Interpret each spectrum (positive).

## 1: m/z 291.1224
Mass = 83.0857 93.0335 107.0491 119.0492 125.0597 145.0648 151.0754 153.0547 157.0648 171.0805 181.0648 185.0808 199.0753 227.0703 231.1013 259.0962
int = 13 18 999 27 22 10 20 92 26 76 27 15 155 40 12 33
ion = - - [C7H7O+] - - - - [C8H9O3+] - [C12H11O+] - - [C13H11O2+ (loss of C3H8O3)] [C14H11O3+ (loss of C2H8O2)] - -
What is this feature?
C16H19O5+; most likely C16H18O5 as [M+H]+. No structure assigned. Elutes at 5.7 min.

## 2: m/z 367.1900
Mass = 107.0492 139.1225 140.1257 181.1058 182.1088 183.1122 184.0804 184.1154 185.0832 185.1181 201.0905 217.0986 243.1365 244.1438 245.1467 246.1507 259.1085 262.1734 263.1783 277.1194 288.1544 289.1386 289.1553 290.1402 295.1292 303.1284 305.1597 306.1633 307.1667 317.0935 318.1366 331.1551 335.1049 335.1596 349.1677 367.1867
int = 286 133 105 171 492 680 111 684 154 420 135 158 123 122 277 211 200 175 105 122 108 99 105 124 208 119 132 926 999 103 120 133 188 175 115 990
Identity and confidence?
No confident match or formula. Elutes at 5.6 min.

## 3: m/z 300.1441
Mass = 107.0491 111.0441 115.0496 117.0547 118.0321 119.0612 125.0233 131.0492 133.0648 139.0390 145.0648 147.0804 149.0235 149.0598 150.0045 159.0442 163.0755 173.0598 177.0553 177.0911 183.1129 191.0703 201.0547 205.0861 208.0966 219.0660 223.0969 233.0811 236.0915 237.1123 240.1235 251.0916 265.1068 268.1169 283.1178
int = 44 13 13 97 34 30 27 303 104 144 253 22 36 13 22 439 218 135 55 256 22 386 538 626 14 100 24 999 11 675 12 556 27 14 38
ion = [C7H7O+] - - [C5H9O3+] - - - [C9H7O+] [C9H9O+] [C7H7O3+] [C10H9O+] - - - - [C10H7O2+] [C10H11O2+] [C11H9O2+] - [C11H13O2+] - [C11H11O3+] [C12H9O3+ (loss of C2H13NO3)] [C12H13O3+ (loss of C2H9NO3)] - [C12H11O4+ (loss of C2H11NO2)] - [C13H13O4+ (loss of CH9NO2)] - [C13H17O4+ (loss of CH5NO2)] - [C13H15O5+ (loss of CH7NO)] - - -
What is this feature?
The ion is C14H22NO6+. Elutes at 5.3 min.

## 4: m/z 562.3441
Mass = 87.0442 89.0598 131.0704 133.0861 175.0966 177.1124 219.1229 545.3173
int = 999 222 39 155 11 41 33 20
ion = [C4H7O2+] [C4H9O2+] - [C6H13O3+] - [C8H17O4+] - -
What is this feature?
C24H52NO13+; most likely C24H48O13 as [M+NH4]+. No structure assigned. Likely class: Organooxygen compounds. Elutes at 5.1 min.
Candidates for C24H48O13 [M+NH4]+, with the chance of each: 0.22 CC(=O)OCCOCCOCCOCCOCCOCCOCCOCCOCCOCCOCCO (in silico); 0.78 none of these

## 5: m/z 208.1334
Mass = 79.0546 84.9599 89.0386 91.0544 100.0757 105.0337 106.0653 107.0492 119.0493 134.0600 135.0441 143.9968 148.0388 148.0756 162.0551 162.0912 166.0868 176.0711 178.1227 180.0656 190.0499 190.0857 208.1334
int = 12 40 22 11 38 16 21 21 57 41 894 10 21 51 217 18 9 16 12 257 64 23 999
ion = - - - - [C5H10NO+] - - - [C8H7O+ (loss of C4H11NO)] [C8H8NO+ (loss of C4H10O)] [C8H7O2+ (loss of C4H11N)] - - [C9H10NO+ (loss of C3H8O)] - - - - - - - - [C12H18NO2+ (precursor)]
Identity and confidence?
The ion is C12H18NO2+. Likely class: Benzene and substituted derivatives. Elutes at 5.1 min.

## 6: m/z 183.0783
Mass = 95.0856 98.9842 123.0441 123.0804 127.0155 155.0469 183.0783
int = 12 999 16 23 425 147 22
ion = - [H4O4P+ (loss of C6H12)] - - [C2H8O4P+ (loss of C4H8)] [C4H12O4P+ (loss of C2H4)] [C6H16O4P+ (precursor)]
Identity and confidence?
[M+H]+ of C6H15O4P: Triethyl phosphate, CCOP(=O)(OCC)OCC. Likely class: Organic phosphoric acids and derivatives. Elutes at 5.3 min.
Candidates for C6H15O4P [M+H]+, with the chance of each: 0.98 Triethyl phosphate, CCOP(=O)(OCC)OCC; 0.02 none of these

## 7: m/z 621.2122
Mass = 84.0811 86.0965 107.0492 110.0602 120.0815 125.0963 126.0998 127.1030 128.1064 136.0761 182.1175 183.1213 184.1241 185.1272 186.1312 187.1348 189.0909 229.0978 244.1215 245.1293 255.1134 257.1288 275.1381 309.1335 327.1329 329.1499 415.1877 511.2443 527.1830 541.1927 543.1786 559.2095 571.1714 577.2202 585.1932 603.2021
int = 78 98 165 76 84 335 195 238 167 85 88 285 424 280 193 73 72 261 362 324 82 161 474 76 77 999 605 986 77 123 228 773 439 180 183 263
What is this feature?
Unassigned. Elutes at 5.2 min.

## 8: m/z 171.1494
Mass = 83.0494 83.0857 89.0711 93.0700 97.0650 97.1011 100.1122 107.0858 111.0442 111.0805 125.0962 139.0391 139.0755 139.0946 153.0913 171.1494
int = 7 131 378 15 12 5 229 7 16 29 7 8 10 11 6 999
ion = - [C6H11+ (loss of C3H8N2O)] [C3H9N2O+ (loss of C6H10)] - - - [C6H14N+ (loss of C3H5NO)] - - [C7H11O+ (loss of C2H8N2)] - - - - - [C9H19N2O+ (precursor)]
What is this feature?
C9H19N2O+; most likely C9H18N2O as [M+H]+. No structure assigned. Elutes at 5.4 min.
Candidates for C9H18N2O [M+H]+, with the chance of each: 0.12 1-Cyclohexyl-3-ethylurea, CCNC(=O)NC1CCCCC1; 0.07 2-amino-N-cyclohexylpropanamide, CC(N)C(=O)NC1CCCCC1; 0.81 none of these

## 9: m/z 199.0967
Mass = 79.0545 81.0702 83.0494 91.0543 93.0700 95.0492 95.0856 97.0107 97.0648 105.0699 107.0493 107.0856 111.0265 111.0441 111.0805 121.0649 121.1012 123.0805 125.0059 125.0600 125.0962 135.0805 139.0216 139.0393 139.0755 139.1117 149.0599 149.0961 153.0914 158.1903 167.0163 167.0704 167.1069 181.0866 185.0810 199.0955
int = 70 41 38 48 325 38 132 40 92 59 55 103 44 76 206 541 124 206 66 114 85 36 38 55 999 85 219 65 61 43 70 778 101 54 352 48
ion = [C6H7+] [C6H9+] - [C7H7+] [C7H9+] - [C7H11+] - [C6H9O+] [C8H9+ (loss of C2H6O4)] [C7H7O+ (loss of C3H8O3)] [C8H11+ (loss of C2H4O4)] - [C6H7O2+ (loss of C4H8O2)] [C7H11O+ (loss of C3H4O3)] [C8H9O+ (loss of C2H6O3)] [C9H13+ (loss of CH2O4)] [C8H11O+ (loss of C2H4O3)] - [C7H9O2+ (loss of C3H6O2)] [C8H13O+ (loss of C2H2O3)] - - [C7H7O3+ (loss of C3H8O)] [C8H11O2+ (loss of C2H4O2)] - [C9H9O2+ (loss of CH6O2)] - [C9H13O2+ (loss of CH2O2)] - - [C9H11O3+ (loss of CH4O)] - [C10H13O3+ (loss of H2O)] [C9H13O4+ (loss of CH2)] [C10H15O4+ (precursor)]
Best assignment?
C10H15O4+; most likely C10H14O4 as [M+H]+. No structure assigned. Elutes at 5.2 min.

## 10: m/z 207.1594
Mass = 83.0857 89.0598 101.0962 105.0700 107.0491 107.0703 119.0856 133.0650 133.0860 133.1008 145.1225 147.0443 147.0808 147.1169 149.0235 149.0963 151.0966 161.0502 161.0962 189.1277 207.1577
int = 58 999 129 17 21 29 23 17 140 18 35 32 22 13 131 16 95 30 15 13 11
ion = [C6H11+] [C4H9O2+ (piece *CCOCCO)] [C6H13O+ (piece *CCOCCCC)] - - - - - [C6H13O3+ (piece *CCOCCOCCO)] - - - - - - - [C6H15O4+ (piece *OCCOCCOCCO)] - - - [C10H23O4+ (precursor)]
What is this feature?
[M+H]+ of C10H22O4: Triethylene glycol monobutyl ether, CCCCOCCOCCOCCO. Likely class: Organooxygen compounds. Elutes at 5.3 min.
Candidates for C10H22O4 [M+H]+, with the chance of each: 0.96 Triethylene glycol monobutyl ether, CCCCOCCOCCOCCO; 0.04 none of these

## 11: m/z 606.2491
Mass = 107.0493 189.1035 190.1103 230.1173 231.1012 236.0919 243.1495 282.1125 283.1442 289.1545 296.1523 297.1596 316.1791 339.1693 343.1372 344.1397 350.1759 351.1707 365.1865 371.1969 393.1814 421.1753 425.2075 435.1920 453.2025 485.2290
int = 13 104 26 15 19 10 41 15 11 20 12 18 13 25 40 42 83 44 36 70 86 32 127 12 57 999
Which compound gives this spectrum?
No annotation. Elutes at 5.6 min.

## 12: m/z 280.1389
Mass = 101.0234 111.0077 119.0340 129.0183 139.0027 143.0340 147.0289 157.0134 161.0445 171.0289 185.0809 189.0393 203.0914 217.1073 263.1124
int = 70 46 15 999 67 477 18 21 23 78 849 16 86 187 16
ion = [C4H5O3+] [C5H3O3+] - [C5H5O4+] - [C6H7O4+] - - - - [C9H13O4+ (loss of C2H9NO3)] - [C9H15O5+ (loss of C2H7NO2)] [C10H17O5+ (loss of CH5NO2)] -
Identity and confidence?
C11H22NO7+; most likely C11H18O7 as [M+NH4]+. No structure assigned. Likely class: Carboxylic acids and derivatives. Elutes at 5.7 min.
Candidates for C11H18O7 [M+NH4]+, with the chance of each: 0.07 CCCCOC(=O)CC(O)(CC(=O)OC)C(=O)O (in silico); 0.06 CCCCOC(=O)CC(O)(CC(=O)O)C(=O)OC (in silico); 0.87 none of these

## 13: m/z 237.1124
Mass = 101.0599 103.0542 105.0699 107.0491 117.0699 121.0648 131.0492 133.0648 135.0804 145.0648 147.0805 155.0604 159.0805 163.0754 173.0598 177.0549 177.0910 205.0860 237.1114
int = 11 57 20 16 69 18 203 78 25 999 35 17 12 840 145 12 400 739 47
ion = - [C8H7+] - - [C9H9+] - [C9H7O+] [C9H9O+] - [C10H9O+ (loss of C3H8O3)] - - - [C10H11O2+ (loss of C3H6O2)] [C11H9O2+ (loss of C2H8O2)] - [C11H13O2+ (loss of C2H4O2)] [C12H13O3+ (loss of CH4O)] [C13H17O4+ (precursor)]
Best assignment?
The ion is C13H17O4+. Elutes at 5.3 min.

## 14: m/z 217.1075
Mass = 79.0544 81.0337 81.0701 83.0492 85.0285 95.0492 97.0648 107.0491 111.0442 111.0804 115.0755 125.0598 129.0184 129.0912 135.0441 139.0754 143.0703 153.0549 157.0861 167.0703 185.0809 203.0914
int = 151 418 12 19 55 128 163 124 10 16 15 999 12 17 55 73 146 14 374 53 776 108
ion = [C6H7+] [C5H5O+] - - [C4H5O2+] [C6H7O+] [C6H9O+] [C7H7O+] - - - [C7H9O2+ (loss of C3H8O3)] - - [C8H7O2+ (loss of C2H10O3)] [C8H11O2+ (loss of C2H6O3)] [C7H11O3+ (loss of C3H6O2)] - [C8H13O3+ (loss of C2H4O2)] [C9H11O3+ (loss of CH6O2)] [C9H13O4+ (loss of CH4O)] [C9H15O5+ (loss of CH2)]
Identity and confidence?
The ion is C10H17O5+. Elutes at 5.5 min.

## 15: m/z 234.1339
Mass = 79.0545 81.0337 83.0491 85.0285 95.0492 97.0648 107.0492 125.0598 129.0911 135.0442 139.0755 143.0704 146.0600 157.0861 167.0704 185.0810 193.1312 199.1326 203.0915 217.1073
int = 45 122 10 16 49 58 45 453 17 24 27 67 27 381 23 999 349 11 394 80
ion = [C6H7+] [C5H5O+] - - [C6H7O+] [C6H9O+] [C7H7O+] [C7H9O2+] - - - [C7H11O3+ (loss of C3H9NO2)] - [C8H13O3+ (loss of C2H7NO2)] - [C9H13O4+ (loss of CH7NO)] - - [C9H15O5+ (loss of CH5N)] [C10H17O5+ (loss of NH3)]
Annotation?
The ion is C10H20NO5+. Elutes at 5.5 min.

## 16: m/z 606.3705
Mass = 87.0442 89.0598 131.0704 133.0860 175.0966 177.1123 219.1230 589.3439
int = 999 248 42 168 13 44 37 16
ion = [C4H7O2+] [C4H9O2+] [C6H11O3+] [C6H13O3+] - [C8H17O4+] - -
Annotation?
C26H56NO14+; most likely C26H52O14 as [M+NH4]+. No structure assigned. Likely class: Carboxylic acids and derivatives. Elutes at 5.2 min.
Candidates for C26H52O14 [M+NH4]+, with the chance of each: 0.23 CC(=O)OCCOCCOCCOCCOCCOCCOCCOCCOCCOCCOCCOCCO (in silico); 0.77 none of these

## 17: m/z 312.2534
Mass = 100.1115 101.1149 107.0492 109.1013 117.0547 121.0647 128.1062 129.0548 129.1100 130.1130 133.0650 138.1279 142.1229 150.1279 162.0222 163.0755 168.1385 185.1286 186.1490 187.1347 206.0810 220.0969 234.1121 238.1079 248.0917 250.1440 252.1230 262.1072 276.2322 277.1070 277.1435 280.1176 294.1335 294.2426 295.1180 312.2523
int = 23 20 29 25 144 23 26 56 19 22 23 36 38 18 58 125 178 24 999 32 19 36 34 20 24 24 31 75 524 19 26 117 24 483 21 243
ion = - - - - [C5H9O3+] - - [C6H9O3+] - - - - - - - [C10H11O2+] [C10H18NO+] - [C10H20NO2+] - - - - - - - - - [C18H30NO+ (loss of 2 H2O)] - - - - [C18H32NO2+ (loss of H2O)] - [C18H34NO3+ (precursor)]
What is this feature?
C18H34NO3+; most likely C18H33NO3 as [M+H]+. No structure assigned. Elutes at 5.0 min.

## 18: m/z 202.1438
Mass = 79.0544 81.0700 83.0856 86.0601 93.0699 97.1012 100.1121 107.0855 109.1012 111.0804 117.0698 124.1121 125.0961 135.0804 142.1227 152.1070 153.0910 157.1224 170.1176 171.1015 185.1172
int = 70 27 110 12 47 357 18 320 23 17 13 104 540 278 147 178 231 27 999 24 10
ion = [C6H7+] - [C6H11+] - [C7H9+] [C7H13+] - [C8H11+ (loss of C2H9NO3)] - - - [C8H14N+ (loss of C2H6O3)] [C8H13O+ (loss of C2H7NO2)] [C9H11O+ (loss of CH9NO2)] [C8H16NO+ (loss of C2H4O2)] [C9H14NO+ (loss of CH6O2)] [C9H13O2+ (loss of CH7NO)] - [C9H16NO2+ (loss of CH4O)] - -
Best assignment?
The ion is C10H20NO3+. Likely class: Fatty Acyls. Elutes at 5.6 min.

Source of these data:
Source given for the study: environmental samples
Instrument: Q Exactive
Study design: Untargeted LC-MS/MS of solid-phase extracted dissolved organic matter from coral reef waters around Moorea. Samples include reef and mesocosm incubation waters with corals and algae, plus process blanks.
Material: reef seawater dissolved organic matter (PPL extract)
Extract: solid-phase extraction (PPL)
Setting: coral reef, Moorea
Title: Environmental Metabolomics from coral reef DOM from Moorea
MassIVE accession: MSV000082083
